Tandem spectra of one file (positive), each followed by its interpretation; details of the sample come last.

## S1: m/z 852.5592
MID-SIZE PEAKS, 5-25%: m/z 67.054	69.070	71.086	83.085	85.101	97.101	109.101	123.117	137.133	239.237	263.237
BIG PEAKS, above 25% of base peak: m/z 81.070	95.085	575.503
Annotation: [M+NH4]+ of PI 34:2, C43H79O13P (rule-based lipid annotation). Retention time: 1.1 min.
Peak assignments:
67.054 = C5H7+
69.070 = C5H9+
71.086 = C5H11+
81.070 = C6H9+
83.085 = C6H11+
85.101 = C6H13+
95.085 = C7H11+
97.101 = C7H13+
109.101 = C8H13+
123.117 = C9H15+
137.133 = C10H17+
239.237 = C16H31O+
263.237 = C18H31O+
575.503 = C37H67O4+

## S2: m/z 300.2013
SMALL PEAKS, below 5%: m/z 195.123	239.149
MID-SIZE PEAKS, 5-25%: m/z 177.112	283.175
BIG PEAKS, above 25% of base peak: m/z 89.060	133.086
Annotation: Hexaethylene glycol, OCCOCCOCCOCCOCCOCCO; C12H26O7, [M+NH4]+. No standard was run. Likely class: Organooxygen compounds. Retention time: 1.2 min.
Chance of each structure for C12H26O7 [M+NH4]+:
0.94 Hexaethylene glycol, OCCOCCOCCOCCOCCOCCO
0.06 none of these
Peak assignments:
89.060 = C4H9O2+ (*CCOCCO)
133.086 = C6H13O3+ (*CCOCCOCCO)
283.175 = C12H27O7+ loss of NH3

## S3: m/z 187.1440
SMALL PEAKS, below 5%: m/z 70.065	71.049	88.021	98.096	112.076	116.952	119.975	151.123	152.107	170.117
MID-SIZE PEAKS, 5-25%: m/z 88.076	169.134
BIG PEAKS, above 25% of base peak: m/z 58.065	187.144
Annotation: Composition C9H19N2O2+; not identified further. Retention time: 1.7 min.
Peak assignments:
58.065 = C3H8N+
70.065 = C4H8N+
71.049 = C4H7O+
88.076 = C4H10NO+ loss of C5H9NO
98.096 = C6H12N+ loss of C3H7NO2
112.076 = C6H10NO+ loss of C3H9NO
151.123 = C9H15N2+ loss of 2 H2O
152.107 = C9H14NO+ loss of H2O + NH3
169.134 = C9H17N2O+ loss of H2O
170.117 = C9H16NO2+ loss of NH3
187.144 = C9H19N2O2+ precursor

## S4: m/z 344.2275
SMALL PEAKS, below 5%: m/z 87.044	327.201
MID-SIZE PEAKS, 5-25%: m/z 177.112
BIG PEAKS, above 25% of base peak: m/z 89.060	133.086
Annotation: heptaethylene glycol, OCCOCCOCCOCCOCCOCCOCCO; C14H30O8, [M+NH4]+. No standard was run. Likely class: Organooxygen compounds. Retention time: 1.2 min.
Chance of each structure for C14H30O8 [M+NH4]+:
0.96 heptaethylene glycol, OCCOCCOCCOCCOCCOCCOCCO
0.04 none of these
Peak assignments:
89.060 = C4H9O2+ (*CCOCCO)
133.086 = C6H13O3+ (*CCOCCOCCO)
177.112 = C8H17O4+ (*CCOCCOCCOCCO)

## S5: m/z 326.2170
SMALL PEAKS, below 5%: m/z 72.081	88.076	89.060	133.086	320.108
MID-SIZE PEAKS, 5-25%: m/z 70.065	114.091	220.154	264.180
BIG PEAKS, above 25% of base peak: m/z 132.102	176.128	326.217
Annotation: Ion C14H32NO7+, likely [M+H]+ of C14H31NO7; structure open. Retention time: 1.9 min.
Chance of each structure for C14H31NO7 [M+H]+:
0.41 OCCOCCOCCNCCOCCOCCOCCO
0.21 OCCOCCOCCN(CCOCCO)CCOCCO
0.12 2-[bis[2-[2-(2-hydroxyethoxy)ethoxy]ethyl]amino]ethanol, OCCOCCOCCN(CCO)CCOCCOCCO
0.04 OCCOCCNCCOCCOCCOCCOCCO
0.04 OCCOCCOCCOCCN(CCO)CCOCCO
0.18 none of these
Peak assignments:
70.065 = C4H8N+
89.060 = C4H9O2+
114.091 = C6H12NO+
132.102 = C6H14NO2+
176.128 = C8H18NO3+
220.154 = C10H22NO4+
264.180 = C12H26NO5+ loss of C2H6O2
326.217 = C14H32NO7+ precursor

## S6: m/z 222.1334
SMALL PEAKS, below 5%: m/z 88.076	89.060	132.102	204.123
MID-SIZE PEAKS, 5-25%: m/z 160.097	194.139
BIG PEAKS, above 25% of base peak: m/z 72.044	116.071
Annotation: Composition C9H20NO5+; not identified further. Likely class: Carboxylic acids and derivatives. Retention time: 1.4 min.
Peak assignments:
72.044 = C3H6NO+
116.071 = C5H10NO2+
160.097 = C7H14NO3+ loss of C2H6O2
194.139 = C8H20NO4+ loss of CO

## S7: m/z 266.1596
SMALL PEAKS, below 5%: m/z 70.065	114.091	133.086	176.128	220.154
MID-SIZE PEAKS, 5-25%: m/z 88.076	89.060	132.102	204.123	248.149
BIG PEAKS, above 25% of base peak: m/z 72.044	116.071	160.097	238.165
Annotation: Ion C11H24NO6+, likely [M+H]+ of C11H23NO6; structure open. Retention time: 1.4 min.
Chance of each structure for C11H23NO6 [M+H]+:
0.19 O=CNCCOCCOCCOCCOCCO (in silico)
0.81 none of these
Peak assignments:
72.044 = C3H6NO+
88.076 = C4H10NO+
89.060 = C4H9O2+
116.071 = C5H10NO2+
132.102 = C6H14NO2+
160.097 = C7H14NO3+
204.123 = C9H18NO4+ loss of C2H6O2
238.165 = C10H24NO5+ loss of CO
248.149 = C11H22NO5+ loss of H2O

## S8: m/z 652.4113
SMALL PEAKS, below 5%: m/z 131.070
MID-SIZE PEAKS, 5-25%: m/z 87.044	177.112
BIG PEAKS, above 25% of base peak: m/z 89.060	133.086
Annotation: C28H58O15, [M+NH4]+: HO-PEG14-OH or an isomer (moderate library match). C(COCCOCCOCCOCCOCCOCCOCCOCCOCCOCCOCCOCCO)OCCO. Retention time: 1.2 min.
Peak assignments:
87.044 = C4H7O2+
89.060 = C4H9O2+
131.070 = C6H11O3+
133.086 = C6H13O3+
177.112 = C8H17O4+

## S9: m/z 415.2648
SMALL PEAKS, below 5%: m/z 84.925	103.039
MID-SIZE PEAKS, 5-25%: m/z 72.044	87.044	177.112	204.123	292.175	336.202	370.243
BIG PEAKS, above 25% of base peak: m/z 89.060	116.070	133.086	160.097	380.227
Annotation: Composition C17H39N2O9+; not identified further. Another ion of the same compound would help confirm this. Retention time: 1.3 min.
Peak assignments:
72.044 = C3H6NO+
87.044 = C4H7O2+
89.060 = C4H9O2+
116.070 = C5H10NO2+
133.086 = C6H13O3+
160.097 = C7H14NO3+
177.112 = C8H17O4+
204.123 = C9H18NO4+
336.202 = C15H30NO7+ loss of C2H9NO2
370.243 = C16H36NO8+ loss of CH3NO
380.227 = C17H34NO8+ loss of H2O + NH3

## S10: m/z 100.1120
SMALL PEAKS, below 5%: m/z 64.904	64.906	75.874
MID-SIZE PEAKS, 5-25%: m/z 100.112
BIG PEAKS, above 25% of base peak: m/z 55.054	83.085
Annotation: Composition C6H14N+; not identified further. Retention time: 1.5 min.
Peak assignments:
55.054 = C4H7+ loss of C2H7N
83.085 = C6H11+ loss of NH3
100.112 = C6H14N+ precursor

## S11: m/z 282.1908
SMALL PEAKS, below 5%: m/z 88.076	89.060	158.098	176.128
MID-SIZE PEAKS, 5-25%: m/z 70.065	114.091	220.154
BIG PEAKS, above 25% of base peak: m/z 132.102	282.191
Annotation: Ion C12H28NO6+, likely [M+H]+ of C12H27NO6; structure open. Retention time: 1.9 min.
Chance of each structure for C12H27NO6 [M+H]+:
0.43 OCCOCCOCCOCCN(CCO)CCO
0.10 OCCOCCNCCOCCOCCOCCO
0.04 OCCNCCOCCOCCOCCOCCO
0.03 2-[2-[bis[2-(2-hydroxyethoxy)ethyl]amino]ethoxy]ethanol, OCCOCCN(CCOCCO)CCOCCO
0.40 none of these
Peak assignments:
70.065 = C4H8N+
114.091 = C6H12NO+
132.102 = C6H14NO2+
220.154 = C10H22NO4+ loss of C2H6O2
282.191 = C12H28NO6+ precursor

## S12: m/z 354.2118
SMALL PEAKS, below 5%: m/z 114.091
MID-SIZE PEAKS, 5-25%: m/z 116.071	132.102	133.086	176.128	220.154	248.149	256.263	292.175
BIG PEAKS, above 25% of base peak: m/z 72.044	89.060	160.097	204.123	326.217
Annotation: Composition C15H32NO8+; not identified further. Likely class: Carboxylic acids and derivatives. Retention time: 1.3 min.
Peak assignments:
72.044 = C3H6NO+
89.060 = C4H9O2+
116.071 = C5H10NO2+
132.102 = C6H14NO2+
133.086 = C6H13O3+
160.097 = C7H14NO3+
176.128 = C8H18NO3+
204.123 = C9H18NO4+
220.154 = C10H22NO4+
248.149 = C11H22NO5+
292.175 = C13H26NO6+ loss of C2H6O2
326.217 = C14H32NO7+ loss of CO

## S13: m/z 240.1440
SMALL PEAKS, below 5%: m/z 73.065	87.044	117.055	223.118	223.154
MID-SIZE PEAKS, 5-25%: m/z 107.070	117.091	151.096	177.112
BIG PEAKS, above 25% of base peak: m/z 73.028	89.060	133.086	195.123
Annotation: Composition C9H22NO6+; not identified further. Likely class: Carboxylic acids and derivatives. Retention time: 1.0 min.
Peak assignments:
73.028 = C3H5O2+
73.065 = C4H9O+
89.060 = C4H9O2+
107.070 = C4H11O3+
117.091 = C6H13O2+
133.086 = C6H13O3+
151.096 = C6H15O4+ loss of C3H7NO2
177.112 = C8H17O4+ loss of CH5NO2
195.123 = C8H19O5+ loss of CH3NO

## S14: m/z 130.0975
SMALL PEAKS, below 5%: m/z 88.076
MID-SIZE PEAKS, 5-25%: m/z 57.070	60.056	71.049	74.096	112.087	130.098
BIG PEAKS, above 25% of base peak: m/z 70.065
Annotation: Ion C5H12N3O+, likely [M+H]+ of C5H11N3O; structure open. Retention time: 1.9 min.
Chance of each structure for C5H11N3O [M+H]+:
0.30 4-guanidinobutanal, N=C(N)NCCCC=O
0.15 2-hydroxypyrrolidine-1-carboximidamide, N=C(N)N1CCCC1O
0.55 none of these
Peak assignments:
57.070 = C4H9+ loss of CH3N3O
70.065 = C4H8N+ loss of CH4N2O
71.049 = C4H7O+ loss of CH5N3
74.096 = C4H12N+ loss of CN2O
112.087 = C5H10N3+ loss of H2O
130.098 = C5H12N3O+ precursor

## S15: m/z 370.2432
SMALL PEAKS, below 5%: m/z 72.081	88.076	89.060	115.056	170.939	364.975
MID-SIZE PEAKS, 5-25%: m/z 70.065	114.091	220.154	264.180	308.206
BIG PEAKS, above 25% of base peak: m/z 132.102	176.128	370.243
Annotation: Ion C16H36NO8+, likely [M+H]+ of C16H35NO8; structure open. Retention time: 1.8 min.
Chance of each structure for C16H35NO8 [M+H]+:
0.30 OCCOCCOCCNCCOCCOCCOCCOCCO
0.19 OCCOCCOCCN(CCOCCO)CCOCCOCCO
0.07 OCCOCCNCCOCCOCCOCCOCCOCCO
0.44 none of these
Peak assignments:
70.065 = C4H8N+
72.081 = C4H10N+
88.076 = C4H10NO+
89.060 = C4H9O2+
114.091 = C6H12NO+
132.102 = C6H14NO2+
176.128 = C8H18NO3+
220.154 = C10H22NO4+
264.180 = C12H26NO5+
308.206 = C14H30NO6+ loss of C2H6O2
370.243 = C16H36NO8+ precursor

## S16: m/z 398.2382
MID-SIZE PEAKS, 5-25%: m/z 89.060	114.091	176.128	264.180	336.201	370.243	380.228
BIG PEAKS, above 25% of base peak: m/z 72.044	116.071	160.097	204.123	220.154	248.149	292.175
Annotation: Composition C17H36NO9+; not identified further. Retention time: 1.3 min.
Peak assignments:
72.044 = C3H6NO+
89.060 = C4H9O2+
114.091 = C6H12NO+
116.071 = C5H10NO2+
160.097 = C7H14NO3+
176.128 = C8H18NO3+
204.123 = C9H18NO4+
220.154 = C10H22NO4+
248.149 = C11H22NO5+
264.180 = C12H26NO5+
292.175 = C13H26NO6+
336.201 = C15H30NO7+ loss of C2H6O2
370.243 = C16H36NO8+ loss of CO
380.228 = C17H34NO8+ loss of H2O

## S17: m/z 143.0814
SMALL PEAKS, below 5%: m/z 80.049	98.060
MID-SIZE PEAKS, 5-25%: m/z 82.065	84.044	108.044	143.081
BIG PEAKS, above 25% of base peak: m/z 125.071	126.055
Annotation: Ion C6H11N2O2+, likely [M+H]+ of C6H10N2O2; structure open. Retention time: 1.9 min.
Peak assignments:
80.049 = C5H6N+ loss of CH5NO2
82.065 = C5H8N+ loss of CH3NO2
84.044 = C4H6NO+ loss of C2H5NO
108.044 = C6H6NO+ loss of H2O + NH3
125.071 = C6H9N2O+ loss of H2O
126.055 = C6H8NO2+ loss of NH3
143.081 = C6H11N2O2+ precursor

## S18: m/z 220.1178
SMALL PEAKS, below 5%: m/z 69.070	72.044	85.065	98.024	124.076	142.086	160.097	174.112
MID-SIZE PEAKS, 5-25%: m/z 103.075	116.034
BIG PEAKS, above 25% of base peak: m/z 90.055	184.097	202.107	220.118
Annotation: Neutral formula C9H17NO5 ([M+H]+); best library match pantothenic acid, SMILES CC(C)(CO)C(O)C(=O)NCCC(=O)O. Compound class: Organic oxygen compounds > Organooxygen compounds. Retention time: 1.4 min.
Peak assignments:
69.070 = C5H9+
72.044 = C3H6NO+
85.065 = C5H9O+
90.055 = C3H8NO2+
98.024 = C4H4NO2+
103.075 = C5H11O2+ (*C(O)C(C)(C)CO)
116.034 = C4H6NO3+ (*C(=O)NCCC(=O)O)
124.076 = C7H10NO+ loss of C2H8O4
142.086 = C7H12NO2+ loss of C2H6O3
160.097 = C7H14NO3+ (*CNC(=O)C(O)C(C)(C)CO)
174.112 = C8H16NO3+ loss of CH2O2
184.097 = C9H14NO3+ loss of 2 H2O
202.107 = C9H16NO4+ loss of H2O
220.118 = C9H18NO5+ precursor

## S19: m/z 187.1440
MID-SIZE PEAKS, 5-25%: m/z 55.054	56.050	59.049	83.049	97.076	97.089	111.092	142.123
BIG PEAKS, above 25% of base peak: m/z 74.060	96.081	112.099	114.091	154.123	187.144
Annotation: Ion C9H19N2O2+, likely [M+H]+ of C9H18N2O2; structure open. Retention time: 1.1 min.
Chance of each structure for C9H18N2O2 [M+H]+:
0.25 CC1(C)CC(=NO)CC(C)(C)N1O
0.11 5-ethyl-3-hydroxy-2,2,4,4-tetramethyl-1-oxidoimidazol-1-ium, CCC1=[N+]([O-])C(C)(C)N(O)C1(C)C
0.07 3-hydroxy-2,2,4,4,6-pentamethyl-1-oxido-5H-pyrimidin-1-ium, CC1=[N+]([O-])C(C)(C)N(O)C(C)(C)C1
0.05 CC1=[N+]([O-])C(C)C(C)N(O)C1(C)C
0.52 none of these
Peak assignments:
55.054 = C4H7+
56.050 = C3H6N+
59.049 = C3H7O+
74.060 = C3H8NO+
83.049 = C5H7O+
96.081 = C6H10N+ loss of C3H9NO2
97.076 = C5H9N2+ loss of C4H10O2
111.092 = C6H11N2+ loss of C3H8O2
114.091 = C6H12NO+ loss of C3H7NO
142.123 = C8H16NO+ loss of CH3NO
187.144 = C9H19N2O2+ precursor

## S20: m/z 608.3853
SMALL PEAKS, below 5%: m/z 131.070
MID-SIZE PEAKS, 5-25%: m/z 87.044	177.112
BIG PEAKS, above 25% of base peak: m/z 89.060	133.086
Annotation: C26H54O14, [M+NH4]+: HO-PEG13-OH or an isomer (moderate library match). OCCOCCOCCOCCOCCOCCOCCOCCOCCOCCOCCOCCOCCO. Retention time: 1.2 min.
Peak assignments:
87.044 = C4H7O2+
89.060 = C4H9O2+
133.086 = C6H13O3+
177.112 = C8H17O4+

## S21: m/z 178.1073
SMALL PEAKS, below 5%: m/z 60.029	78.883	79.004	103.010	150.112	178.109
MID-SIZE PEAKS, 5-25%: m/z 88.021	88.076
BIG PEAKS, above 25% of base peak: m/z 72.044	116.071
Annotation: Ion C7H16NO4+, likely [M+H]+ of C7H15NO4; structure open. Retention time: 1.5 min.
Chance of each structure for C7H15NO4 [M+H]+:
0.48 2-(2-hydroxyethoxy)ethyl N,N-dimethylcarbamate, CN(C)C(=O)OCCOCCO
0.52 none of these
Peak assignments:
72.044 = C3H6NO+
88.076 = C4H10NO+ loss of C3H6O3
116.071 = C5H10NO2+ loss of C2H6O2
150.112 = C6H16NO3+ loss of CO
178.109 = C7H16NO4+ precursor

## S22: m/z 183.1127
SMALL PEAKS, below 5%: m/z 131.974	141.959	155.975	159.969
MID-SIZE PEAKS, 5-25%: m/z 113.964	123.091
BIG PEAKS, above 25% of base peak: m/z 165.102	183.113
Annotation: Composition C9H15N2O2+; not identified further. Retention time: 1.7 min.
Peak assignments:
123.091 = C7H11N2+ loss of C2H4O2
165.102 = C9H13N2O+ loss of H2O
183.113 = C9H15N2O2+ precursor

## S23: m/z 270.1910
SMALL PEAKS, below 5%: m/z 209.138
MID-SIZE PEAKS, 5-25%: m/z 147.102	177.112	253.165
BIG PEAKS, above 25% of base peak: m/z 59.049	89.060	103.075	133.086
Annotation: 2,5,8,11,14-Pentaoxahexadecan-16-ol, COCCOCCOCCOCCOCCO; C11H24O6, [M+NH4]+. No standard was run. Likely class: Organooxygen compounds. Retention time: 1.1 min.
Chance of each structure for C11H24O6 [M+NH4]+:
0.92 2,5,8,11,14-Pentaoxahexadecan-16-ol, COCCOCCOCCOCCOCCO
0.08 none of these
Peak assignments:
59.049 = C3H7O+
89.060 = C4H9O2+
103.075 = C5H11O2+ (*CCOCCOC)
133.086 = C6H13O3+
147.102 = C7H15O3+ (*CCOCCOCCOC)
177.112 = C8H17O4+ loss of C3H11NO2
209.138 = C9H21O5+ loss of C2H7NO
253.165 = C11H25O6+ loss of NH3

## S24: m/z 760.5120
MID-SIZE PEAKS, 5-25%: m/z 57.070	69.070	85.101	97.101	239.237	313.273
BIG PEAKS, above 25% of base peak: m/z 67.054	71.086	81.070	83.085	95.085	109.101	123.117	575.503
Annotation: PS 34:2, C40H74NO10P, [M+H]+; phosphatidylserine by its class-specific fragments. Retention time: 1.1 min.
Peak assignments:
57.070 = C4H9+
67.054 = C5H7+
69.070 = C5H9+
71.086 = C5H11+
81.070 = C6H9+
83.085 = C6H11+
85.101 = C6H13+
95.085 = C7H11+
97.101 = C7H13+
109.101 = C8H13+
123.117 = C9H15+
239.237 = C16H31O+
313.273 = C19H37O3+
575.503 = C37H67O4+

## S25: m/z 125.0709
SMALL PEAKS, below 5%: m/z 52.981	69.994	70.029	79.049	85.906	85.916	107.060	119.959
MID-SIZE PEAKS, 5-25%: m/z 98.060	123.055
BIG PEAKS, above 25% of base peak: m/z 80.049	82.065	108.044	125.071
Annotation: Composition C6H9N2O+; not identified further. Retention time: 1.8 min.
Peak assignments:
80.049 = C5H6N+ loss of CH3NO
82.065 = C5H8N+ loss of HNCO
98.060 = C5H8NO+ loss of HCN
107.060 = C6H7N2+ loss of H2O
108.044 = C6H6NO+ loss of NH3
125.071 = C6H9N2O+ precursor

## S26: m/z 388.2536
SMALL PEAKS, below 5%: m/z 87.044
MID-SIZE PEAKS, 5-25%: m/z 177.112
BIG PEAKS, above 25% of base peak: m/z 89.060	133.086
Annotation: Octaethylene glycol, OCCOCCOCCOCCOCCOCCOCCOCCO; C16H34O9, [M+NH4]+. No standard was run. Likely class: Organooxygen compounds. Retention time: 1.2 min.
Chance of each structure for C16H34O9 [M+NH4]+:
0.91 Octaethylene glycol, OCCOCCOCCOCCOCCOCCOCCOCCO
0.09 none of these
Peak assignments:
89.060 = C4H9O2+ (*CCOCCO)
133.086 = C6H13O3+ (*CCOCCOCCO)
177.112 = C8H17O4+ (*CCOCCOCCOCCO)

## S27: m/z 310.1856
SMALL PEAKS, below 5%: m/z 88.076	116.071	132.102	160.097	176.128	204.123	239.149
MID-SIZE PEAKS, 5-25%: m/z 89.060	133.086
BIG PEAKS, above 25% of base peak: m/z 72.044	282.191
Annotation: Ion C13H28NO7+, likely [M+H]+ of C13H27NO7; structure open. Retention time: 1.2 min.
Chance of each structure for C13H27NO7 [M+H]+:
0.17 O=CNCCOCCOCCOCCOCCOCCO (in silico)
0.83 none of these
Peak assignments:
72.044 = C3H6NO+
89.060 = C4H9O2+
116.071 = C5H10NO2+
133.086 = C6H13O3+
282.191 = C12H28NO6+ loss of CO

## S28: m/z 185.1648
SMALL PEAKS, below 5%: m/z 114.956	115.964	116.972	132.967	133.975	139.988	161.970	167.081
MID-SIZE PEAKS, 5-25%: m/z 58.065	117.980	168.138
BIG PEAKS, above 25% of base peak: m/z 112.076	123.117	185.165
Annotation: Composition C10H21N2O+; not identified further. Retention time: 1.8 min.
Peak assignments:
58.065 = C3H8N+
112.076 = C6H10NO+ loss of C4H11N
123.117 = C9H15+ loss of CH6N2O
168.138 = C10H18NO+ loss of NH3
185.165 = C10H21N2O+ precursor

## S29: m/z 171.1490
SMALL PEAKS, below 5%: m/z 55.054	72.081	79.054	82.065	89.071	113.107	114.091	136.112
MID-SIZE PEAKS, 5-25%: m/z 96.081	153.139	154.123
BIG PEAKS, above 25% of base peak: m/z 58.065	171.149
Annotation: Ion C9H19N2O+, likely [M+H]+ of C9H18N2O; structure open. Retention time: 1.6 min.
Chance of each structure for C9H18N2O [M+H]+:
0.38 CC1(C)CC(=NO)CC(C)(C)N1
0.62 none of these
Peak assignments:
58.065 = C3H8N+
96.081 = C6H10N+ loss of C3H9NO
113.107 = C6H13N2+ loss of C3H6O
114.091 = C6H12NO+ loss of C3H7N
153.139 = C9H17N2+ loss of H2O
154.123 = C9H16NO+ loss of NH3
171.149 = C9H19N2O+ precursor

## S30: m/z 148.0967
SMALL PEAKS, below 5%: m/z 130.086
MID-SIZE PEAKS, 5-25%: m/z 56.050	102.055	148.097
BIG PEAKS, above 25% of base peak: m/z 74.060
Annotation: Composition C6H14NO3+; not identified further. Likely class: Carboxylic acids and derivatives. Retention time: 1.7 min.
Peak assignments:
56.050 = C3H6N+ loss of C3H8O3
74.060 = C3H8NO+ loss of C3H6O2
102.055 = C4H8NO2+ loss of C2H6O
148.097 = C6H14NO3+ precursor

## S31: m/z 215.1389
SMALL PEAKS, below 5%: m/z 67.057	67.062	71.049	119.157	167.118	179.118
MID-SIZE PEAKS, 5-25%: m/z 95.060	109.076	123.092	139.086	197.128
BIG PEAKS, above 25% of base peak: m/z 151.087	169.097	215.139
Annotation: Ion C10H19N2O3+, likely [M+H]+ of C10H18N2O3; structure open. Retention time: 2.0 min.
Peak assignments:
95.060 = C5H7N2+
109.076 = C6H9N2+
123.092 = C7H11N2+ loss of C3H8O3
139.086 = C7H11N2O+ loss of C3H8O2
151.087 = C8H11N2O+ loss of C2H8O2
167.118 = C9H15N2O+ loss of CH4O2
169.097 = C8H13N2O2+ loss of C2H6O
179.118 = C10H15N2O+ loss of 2 H2O
197.128 = C10H17N2O2+ loss of H2O
215.139 = C10H19N2O3+ precursor

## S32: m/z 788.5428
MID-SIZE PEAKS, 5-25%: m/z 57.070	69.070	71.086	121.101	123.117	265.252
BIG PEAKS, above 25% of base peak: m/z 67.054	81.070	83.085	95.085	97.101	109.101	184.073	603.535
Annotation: [M+H]+ of PS 36:2, C42H78NO10P (rule-based lipid annotation). Sum composition; the individual chains are not resolved. Retention time: 1.1 min.
Peak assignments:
57.070 = C4H9+
67.054 = C5H7+
69.070 = C5H9+
71.086 = C5H11+
81.070 = C6H9+
83.085 = C6H11+
95.085 = C7H11+
97.101 = C7H13+
109.101 = C8H13+
121.101 = C9H13+
123.117 = C9H15+
265.252 = C18H33O+
603.535 = C39H71O4+

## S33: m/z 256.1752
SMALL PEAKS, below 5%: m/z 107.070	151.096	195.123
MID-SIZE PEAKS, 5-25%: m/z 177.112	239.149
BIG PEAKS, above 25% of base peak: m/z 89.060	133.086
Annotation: pentaethylene glycol, OCCOCCOCCOCCOCCO; C10H22O6, [M+NH4]+. No standard was run. Retention time: 1.3 min.
Chance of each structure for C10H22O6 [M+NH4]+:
0.91 pentaethylene glycol, OCCOCCOCCOCCOCCO
0.09 none of these
Peak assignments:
89.060 = C4H9O2+ (*CCOCCO)
133.086 = C6H13O3+ (*CCOCCOCCO)
151.096 = C6H15O4+ (*OCCOCCOCCO)
177.112 = C8H17O4+ (*CCOCCOCCOCCO)
195.123 = C8H19O5+ (*OCCOCCOCCOCCO)
239.149 = C10H23O6+ loss of NH3

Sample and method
Species: Komagataella phaffii
Acquired on: Q Exactive HF
Sample: method: HILIC BEH Amide, positive mode, DDA, Q Exactive HF
Dataset: Komagataella phaffii metabolites BEH Amide 50mM HCOONH4
